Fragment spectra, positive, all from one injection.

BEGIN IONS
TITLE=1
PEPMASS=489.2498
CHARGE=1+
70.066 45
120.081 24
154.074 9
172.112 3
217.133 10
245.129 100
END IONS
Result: The ion is C28H33N4O4+. Class: Carboxylic acids and derivatives. Observed at 1.8 min.
Peak assignments: m/z 245.129 C14H17N2O2+ | m/z 217.133 C13H17N2O+ | m/z 120.081 C8H10N+ | m/z 70.066 C4H8N+

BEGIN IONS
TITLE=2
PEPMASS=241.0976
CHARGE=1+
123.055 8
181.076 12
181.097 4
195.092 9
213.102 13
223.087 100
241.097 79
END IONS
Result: The ion is C14H13N2O2+. Observed at 1.7 min.
Peak assignments: m/z 241.097 precursor | m/z 223.087 C14H11N2O+ | m/z 213.102 C13H13N2O+ | m/z 195.092 C13H11N2+ | m/z 181.076 C12H9N2+ | m/z 123.055 C6H7N2O+

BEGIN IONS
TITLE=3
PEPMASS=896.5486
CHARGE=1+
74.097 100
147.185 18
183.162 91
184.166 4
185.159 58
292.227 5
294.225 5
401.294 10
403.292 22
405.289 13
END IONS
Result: No confident match or formula. Observed at 1.6 min.

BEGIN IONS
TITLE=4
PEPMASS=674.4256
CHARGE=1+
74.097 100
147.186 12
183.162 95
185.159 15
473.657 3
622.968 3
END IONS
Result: No confident match or formula. Observed at 1.8 min.

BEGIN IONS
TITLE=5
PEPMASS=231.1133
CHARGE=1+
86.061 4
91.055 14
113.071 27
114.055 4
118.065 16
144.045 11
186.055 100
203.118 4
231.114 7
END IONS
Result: The ion is C13H15N2O2+. Observed at 1.7 min.
Peak assignments: m/z 231.114 precursor | m/z 186.055 C11H8NO2+ | m/z 144.045 C9H6NO+ | m/z 118.065 C8H8N+ | m/z 113.071 C5H9N2O+ | m/z 91.055 C7H7+

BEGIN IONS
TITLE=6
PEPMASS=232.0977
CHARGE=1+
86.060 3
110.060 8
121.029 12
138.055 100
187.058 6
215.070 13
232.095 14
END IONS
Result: The ion is C13H14NO3+. Observed at 1.8 min.
Possible structures for C13H13NO3 [M+H]+ (probability): 0.14 O=C1NCCC=C1CC(=O)c1ccc(O)cc1 | 0.86 not listed
Peak assignments: m/z 232.095 precursor | m/z 215.070 C13H11O3+ | m/z 138.055 C7H8NO2+ | m/z 121.029 C7H5O2+ | m/z 110.060 C6H8NO+

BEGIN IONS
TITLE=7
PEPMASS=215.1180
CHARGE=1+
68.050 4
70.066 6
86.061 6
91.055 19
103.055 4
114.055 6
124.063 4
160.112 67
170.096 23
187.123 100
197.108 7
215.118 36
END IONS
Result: The ion is C13H15N2O+. Observed at 1.8 min.
Peak assignments: m/z 215.118 precursor | m/z 197.108 C13H13N2+ | m/z 187.123 C12H15N2+ | m/z 170.096 C12H12N+ | m/z 160.112 C11H14N+ | m/z 91.055 C7H7+ | m/z 86.061 C4H8NO+ | m/z 70.066 C4H8N+ | m/z 68.050 C4H6N+

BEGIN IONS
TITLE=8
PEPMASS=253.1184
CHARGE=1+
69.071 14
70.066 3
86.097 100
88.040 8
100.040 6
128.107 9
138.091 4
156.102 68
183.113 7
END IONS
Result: The ion is C12H17N2O4+. Class: Carboxylic acids and derivatives. Observed at 1.8 min.
Peak assignments: m/z 183.113 C9H15N2O2+ | m/z 156.102 C8H14NO2+ | m/z 138.091 C8H12NO+ | m/z 128.107 C7H14NO+ | m/z 100.040 C4H6NO2+ | m/z 88.040 C3H6NO2+ | m/z 86.097 C5H12N+ | m/z 69.071 C5H9+

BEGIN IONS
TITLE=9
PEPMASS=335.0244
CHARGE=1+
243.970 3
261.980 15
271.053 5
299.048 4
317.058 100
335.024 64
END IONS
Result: No confident match or formula. Observed at 1.8 min.

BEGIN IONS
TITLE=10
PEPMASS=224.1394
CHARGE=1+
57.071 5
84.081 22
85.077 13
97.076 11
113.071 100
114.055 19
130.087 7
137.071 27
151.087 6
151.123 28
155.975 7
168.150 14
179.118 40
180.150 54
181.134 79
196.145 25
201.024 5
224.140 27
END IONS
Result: The ion is C11H18N3O2+. Observed at 1.7 min.
Peak assignments: m/z 224.140 precursor | m/z 196.145 C10H18N3O+ | m/z 181.134 C10H17N2O+ | m/z 180.150 C10H18N3+ | m/z 179.118 C10H15N2O+ | m/z 168.150 C9H18N3+ | m/z 151.123 C9H15N2+ | m/z 151.087 C8H11N2O+ | m/z 137.071 C7H9N2O+ | m/z 130.087 C6H12NO2+ | m/z 114.055 C5H8NO2+ | m/z 113.071 C5H9N2O+ | m/z 97.076 C5H9N2+ | m/z 85.077 C4H9N2+ | m/z 84.081 C5H10N+ | m/z 57.071 C4H9+

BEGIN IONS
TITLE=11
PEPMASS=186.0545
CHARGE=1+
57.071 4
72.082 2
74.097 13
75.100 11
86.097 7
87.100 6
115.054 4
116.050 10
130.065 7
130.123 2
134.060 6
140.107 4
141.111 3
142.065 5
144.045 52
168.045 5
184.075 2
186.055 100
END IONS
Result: The ion is C11H8NO2+. Observed at 1.7 min.
Peak assignments: m/z 186.055 precursor | m/z 168.045 C11H6NO+ | m/z 144.045 C9H6NO+ | m/z 142.065 C10H8N+ | m/z 130.065 C9H8N+ | m/z 116.050 C8H6N+ | m/z 115.054 C9H7+

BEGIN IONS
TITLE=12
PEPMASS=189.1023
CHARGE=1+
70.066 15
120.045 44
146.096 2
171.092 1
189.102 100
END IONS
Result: C11H13N2O+; most likely C11H12N2O as [M+H]+. No structure assigned. Observed at 1.7 min.
Possible structures for C11H12N2O [M+H]+ (probability): 0.49 1,2,3,9-tetrahydropyrrolo[2,1-b]quinazolin-9-ol, OC1c2ccccc2N=C2CCCN21 | 0.06 2-propan-2-yl-3H-quinazolin-4-one, CC(C)c1nc2ccccc2c(=O)[nH]1 | 0.45 not listed
Peak assignments: m/z 189.102 precursor | m/z 146.096 C10H12N+ | m/z 120.045 C7H6NO+ | m/z 70.066 C4H8N+

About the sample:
Species: Bacillus subtilis
Run details: treatment: sulfamethoxazole
Title: ChemProp2-Xenobiotic Metabolism
